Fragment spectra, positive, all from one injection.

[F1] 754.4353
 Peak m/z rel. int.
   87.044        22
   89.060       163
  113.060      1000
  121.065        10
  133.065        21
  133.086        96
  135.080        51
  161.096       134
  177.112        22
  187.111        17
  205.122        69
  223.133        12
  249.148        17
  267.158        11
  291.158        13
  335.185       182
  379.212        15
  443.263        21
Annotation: Ion C39H64NO13+, likely [M+NH4]+ of C39H60O13; structure open. (p = 0.94). Eluted at 4.9 min.
Possible structures for C39H60O13 [M+NH4]+ (probability): C=C(C)C(=O)OCCOCCOCCOc1ccc(C(C)(C)c2ccc(OCCOCCOCCOCCOCCOCCOCCO)cc2)cc1 (in silico): 0.17 | other: 0.83
Peak formulas, by exact mass: 89.060 C4H9O2+ | 113.060 C6H9O2+ | 133.086 C6H13O3+ | 135.080 C9H11O+ | 161.096 C11H13O+ | 205.122 C13H17O2+ | 335.185 C19H27O5+

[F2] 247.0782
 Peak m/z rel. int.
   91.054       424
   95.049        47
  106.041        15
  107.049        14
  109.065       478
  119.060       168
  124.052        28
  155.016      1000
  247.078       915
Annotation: The ion is C14H15O2S+. Likely class: Benzene and substituted derivatives. (p = 0.99). Eluted at 4.5 min.
Peak formulas, by exact mass: 91.054 C7H7+ | 95.049 C6H7O+ | 109.065 C7H9O+ | 155.016 C7H7O2S+ | 247.078 C14H15O2S+ (precursor)

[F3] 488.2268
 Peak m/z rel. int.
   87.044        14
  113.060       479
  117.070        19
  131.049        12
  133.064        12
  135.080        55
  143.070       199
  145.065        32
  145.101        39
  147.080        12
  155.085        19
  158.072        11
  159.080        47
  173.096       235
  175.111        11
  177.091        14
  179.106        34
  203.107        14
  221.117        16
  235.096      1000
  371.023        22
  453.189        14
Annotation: Ion C26H34NO8+, likely [M+NH4]+ of C26H30O8; structure open. Likely class: Benzene and substituted derivatives. (p = 0.99). Eluted at 4.8 min.
Possible structures for C26H30O8 [M+NH4]+ (probability): C=C(C)C(=O)OCC(O)COc1ccc(C(C)(C)c2ccc(OCC3COC(=O)O3)cc2)cc1 (in silico): 0.22 | other: 0.78
Peak formulas, by exact mass: 113.060 C6H9O2+ | 135.080 C9H11O+ | 143.070 C7H11O3+ | 159.080 C11H11O+ | 173.096 C12H13O+ | 235.096 C13H15O4+

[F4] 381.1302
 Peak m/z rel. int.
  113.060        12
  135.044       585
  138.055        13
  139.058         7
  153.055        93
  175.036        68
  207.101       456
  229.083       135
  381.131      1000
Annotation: Ion C20H22NaO6+, likely [M+Na]+ of C20H22O6; structure open. Likely class: Benzene and substituted derivatives. (p = 0.99). Eluted at 4.7 min.
Peak formulas, by exact mass: 135.044 C8H7O2+ | 153.055 C8H9O3+ | 175.036 C8H8NaO3+ | 207.101 C12H15O3+ | 229.083 C12H14NaO3+ | 381.131 C20H22NaO6+ (precursor)

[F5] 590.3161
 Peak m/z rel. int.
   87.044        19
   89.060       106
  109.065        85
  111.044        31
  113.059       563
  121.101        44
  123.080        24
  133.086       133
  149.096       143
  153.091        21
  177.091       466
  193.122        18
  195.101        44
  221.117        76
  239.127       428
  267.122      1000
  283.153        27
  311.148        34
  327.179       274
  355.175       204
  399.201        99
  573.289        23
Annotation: Ion C28H48NO12+, likely [M+NH4]+ of C28H44O12; structure open. (p = 0.83). Eluted at 4.6 min.
Peak formulas, by exact mass: 89.060 C4H9O2+ | 109.065 C7H9O+ | 113.059 C6H9O2+ | 121.101 C9H13+ | 133.086 C6H13O3+ | 149.096 C10H13O+ | 177.091 C11H13O2+ | 195.101 C11H15O3+ | 221.117 C13H17O3+ | 239.127 C13H19O4+ | 267.122 C14H19O5+ | 327.179 C17H27O6+ | 355.175 C18H27O7+ | 399.201 C20H31O8+

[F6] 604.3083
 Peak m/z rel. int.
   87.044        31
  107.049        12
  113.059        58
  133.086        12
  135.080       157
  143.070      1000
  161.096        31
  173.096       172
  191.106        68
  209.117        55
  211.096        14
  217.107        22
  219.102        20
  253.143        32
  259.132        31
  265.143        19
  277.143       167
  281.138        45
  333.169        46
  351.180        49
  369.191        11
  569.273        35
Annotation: Ion C32H46NO10+, likely [M+NH4]+ of C32H42O10; structure open. (p = 0.97). Eluted at 4.7 min.
Possible structures for C32H42O10 [M+NH4]+ (probability): C=C(C)C(=O)OCC(O)COCC(O)COc1ccc(C(C)(C)c2ccc(OCC(O)COC(=O)C(=C)C)cc2)cc1 (in silico): 0.16 | other: 0.84
Peak formulas, by exact mass: 113.059 C6H9O2+ | 135.080 C9H11O+ | 143.070 C7H11O3+ | 173.096 C12H13O+ | 191.106 C12H15O2+ | 209.117 C12H17O3+ | 277.143 C16H21O4+ | 281.138 C15H21O5+ | 333.169 C19H25O5+ | 351.180 C19H27O6+

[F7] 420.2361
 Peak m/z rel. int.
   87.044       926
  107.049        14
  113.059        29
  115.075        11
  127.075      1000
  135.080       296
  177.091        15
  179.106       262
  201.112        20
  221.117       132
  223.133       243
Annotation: Ion C23H34NO6+, likely [M+NH4]+ of C23H30O6; structure open. Likely class: Benzene and substituted derivatives. (p = 0.98). Eluted at 4.4 min.
Possible structures for C23H30O6 [M+NH4]+ (probability): CC(=O)OCCOc1ccc(C(C)(C)c2ccc(OCCOCCO)cc2)cc1 (in silico): 0.13 | other: 0.87
Peak formulas, by exact mass: 87.044 C4H7O2+ | 127.075 C7H11O2+ | 135.080 C9H11O+ | 179.106 C11H15O2+ | 221.117 C13H17O3+ | 223.133 C13H19O3+

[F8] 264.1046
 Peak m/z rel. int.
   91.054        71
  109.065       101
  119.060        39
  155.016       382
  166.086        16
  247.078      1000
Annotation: The ion is C14H18NO2S+. Likely class: Benzene and substituted derivatives. (p = 0.98). Eluted at 4.5 min.
Peak formulas, by exact mass: 91.054 C7H7+ | 109.065 C7H9O+ | 155.016 C7H7O2S+ | 247.078 C14H15O2S+

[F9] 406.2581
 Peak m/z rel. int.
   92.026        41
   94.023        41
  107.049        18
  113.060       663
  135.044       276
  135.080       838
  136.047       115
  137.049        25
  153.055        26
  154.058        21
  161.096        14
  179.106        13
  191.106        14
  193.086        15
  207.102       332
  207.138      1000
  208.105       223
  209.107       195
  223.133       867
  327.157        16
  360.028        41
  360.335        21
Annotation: Ion C23H36NO5+, likely [M+NH4]+ of C23H32O5; structure open. Likely class: Benzene and substituted derivatives. (p = 0.96). Eluted at 4.7 min.
Possible structures for C23H32O5 [M+NH4]+ (probability): CCC(O)COc1ccc(C(C)(C)c2ccc(OCC(O)COC)cc2)cc1: 0.36 | COCC(O)COc1ccc(C(C)(C)c2ccc(OCC(C)CO)cc2)cc1: 0.18 | CCOCCOc1ccc(C(C)(C)c2ccc(OCCOCCO)cc2)cc1: 0.06 | other: 0.40
Peak formulas, by exact mass: 113.060 C6H9O2+ | 135.044 C8H7O2+ | 135.080 C9H11O+ | 207.102 C12H15O3+ | 207.138 C13H19O2+ | 223.133 C13H19O3+

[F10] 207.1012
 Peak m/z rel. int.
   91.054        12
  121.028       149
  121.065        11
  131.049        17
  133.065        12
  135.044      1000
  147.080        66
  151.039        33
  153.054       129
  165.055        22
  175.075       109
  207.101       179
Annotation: The ion is C12H15O3+. (p = 1.00) Co-elutes with F4, which gives this ion as a fragment: possibly formed in the source. Eluted at 4.8 min.
Peak formulas, by exact mass: 121.028 C7H5O2+ | 135.044 C8H7O2+ | 147.080 C10H11O+ | 153.054 C8H9O3+ | 175.075 C11H11O2+ | 207.101 C12H15O3+ (precursor)

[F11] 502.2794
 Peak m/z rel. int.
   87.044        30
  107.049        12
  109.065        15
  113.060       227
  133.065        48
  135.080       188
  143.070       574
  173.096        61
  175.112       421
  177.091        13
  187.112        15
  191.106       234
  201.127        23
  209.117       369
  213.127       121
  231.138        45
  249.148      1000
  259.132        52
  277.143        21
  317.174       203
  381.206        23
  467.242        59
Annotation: Ion C28H40NO7+, likely [M+NH4]+ of C28H36O7; structure open. Likely class: Benzene and substituted derivatives. (p = 0.99). Eluted at 4.6 min.
Peak formulas, by exact mass: 113.060 C6H9O2+ | 133.065 C9H9O+ | 135.080 C9H11O+ | 143.070 C7H11O3+ | 173.096 C12H13O+ | 175.112 C12H15O+ | 191.106 C12H15O2+ | 209.117 C12H17O3+ | 213.127 C15H17O+ | 231.138 C15H19O2+ | 249.148 C15H21O3+ | 259.132 C16H19O3+ | 317.174 C19H25O4+ | 467.242 C28H35O6+

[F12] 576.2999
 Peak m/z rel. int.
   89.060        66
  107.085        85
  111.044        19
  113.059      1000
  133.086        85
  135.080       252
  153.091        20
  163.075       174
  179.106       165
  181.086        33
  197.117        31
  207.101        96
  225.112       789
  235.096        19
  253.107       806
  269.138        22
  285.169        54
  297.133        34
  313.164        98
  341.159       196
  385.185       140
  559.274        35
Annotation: Ion C27H46NO12+, likely [M+NH4]+ of C27H42O12; structure open. Likely class: Carboxylic acids and derivatives. (p = 0.89). Eluted at 4.4 min.
Peak formulas, by exact mass: 89.060 C4H9O2+ | 107.085 C8H11+ | 113.059 C6H9O2+ | 133.086 C6H13O3+ | 135.080 C9H11O+ | 163.075 C10H11O2+ | 179.106 C11H15O2+ | 207.101 C12H15O3+ | 225.112 C12H17O4+ | 253.107 C13H17O5+ | 285.169 C15H25O5+ | 313.164 C16H25O6+ | 341.159 C17H25O7+ | 385.185 C19H29O8+

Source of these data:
Organism: Homo sapiens
Acquired on: Q Exactive
Material: tooth powder
Method: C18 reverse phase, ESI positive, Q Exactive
Extract: methanol-water (1:1)
Clinical group: no disease reported
Dataset: phase2 1000 teeth
Keywords: Teeth, Stains
MassIVE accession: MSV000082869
